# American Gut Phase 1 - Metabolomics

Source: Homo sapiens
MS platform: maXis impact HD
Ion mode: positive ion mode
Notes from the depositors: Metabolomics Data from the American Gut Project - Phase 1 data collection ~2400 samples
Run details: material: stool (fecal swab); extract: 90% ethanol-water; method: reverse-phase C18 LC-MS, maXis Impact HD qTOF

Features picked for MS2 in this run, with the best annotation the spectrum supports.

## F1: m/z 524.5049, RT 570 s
[93.0712,3]
[174.0370,3]
[217.1570,5]
[231.9669,3]
[247.2503,4]
[252.2716,16]
[264.2675,100] C18H34N+
[265.2710,23]
[278.2800,8]
[279.2811,5]
[282.2771,21]
[283.2755,8]
[284.2856,4]
[426.3700,3]
[488.4833,9] C33H62NO+
[489.4805,4]
[506.4954,63]
[507.4965,28]
[508.4922,7]
[521.5901,3]
[522.5236,6]
[522.5960,94]
Identity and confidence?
Lipid: Cer 18:1;O2/15:0 (C33H65NO3, [M+H]+).

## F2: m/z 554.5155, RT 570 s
[87.0420,9]
[90.1210,5]
[124.0827,5]
[203.1229,6]
[215.1440,5]
[252.2684,30] C17H34N+
[264.2682,100] C18H34N+
[265.2754,31]
[272.2515,5]
[282.2769,4]
[312.2456,7]
[318.3137,5]
[506.4946,15]
[518.3221,4]
[518.4917,8] C34H64NO2+
[519.4941,12]
[536.5022,81] C34H66NO3+
[537.5090,23]
[538.5201,7]
[539.5092,7]
[551.6359,5]
[554.5134,8] precursor
Annotation?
Likely formula C34H67NO4 ([M+H]+, ion C34H68NO4+). (p = 0.96)

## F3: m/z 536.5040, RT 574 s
[147.1177,5]
[183.1746,4]
[222.2181,12]
[234.2210,100] C16H28N+
[235.2254,21]
[252.2309,29] C16H30NO+
[253.2266,4]
[262.2591,4]
[263.2626,4]
[282.2786,15] C18H36NO+
[284.2942,13] C18H38NO+
[285.2959,7]
[286.3034,5]
[299.3093,4]
[488.4771,4]
[500.4795,13] C34H62NO+
[507.6158,4]
[512.8314,4]
[518.4938,70] C34H64NO2+
[519.4979,26]
[520.5023,11]
[533.3848,5]
Which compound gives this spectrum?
Lipid Cer 34:2;O2 (C34H65NO3, [M+H]+); chains and positions are not fixed. (p = 0.92)

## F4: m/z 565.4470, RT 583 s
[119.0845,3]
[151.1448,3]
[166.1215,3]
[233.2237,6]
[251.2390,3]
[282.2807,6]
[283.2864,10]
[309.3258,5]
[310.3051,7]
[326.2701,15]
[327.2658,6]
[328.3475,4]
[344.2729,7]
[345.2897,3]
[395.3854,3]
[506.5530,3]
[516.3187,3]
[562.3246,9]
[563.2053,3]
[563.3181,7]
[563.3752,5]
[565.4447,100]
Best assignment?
No annotation.

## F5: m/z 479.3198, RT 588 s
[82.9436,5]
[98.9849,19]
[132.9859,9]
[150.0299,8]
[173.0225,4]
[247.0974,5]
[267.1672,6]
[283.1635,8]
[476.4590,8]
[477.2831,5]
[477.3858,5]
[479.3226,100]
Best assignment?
Unassigned.

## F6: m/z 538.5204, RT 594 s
[236.2369,9] C16H30N+
[252.2661,6]
[254.2490,4]
[264.2675,89] C18H34N+
[265.2722,21]
[282.2794,14] C18H36NO+
[292.3008,3]
[502.5036,8]
[503.4985,4]
[520.5090,100] C34H66NO2+
[521.5126,33]
[522.5107,4]
[536.6095,4]
What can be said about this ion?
ceramide; Cer 18:1;O2/16:0; C34H67NO3; [M+H]+.
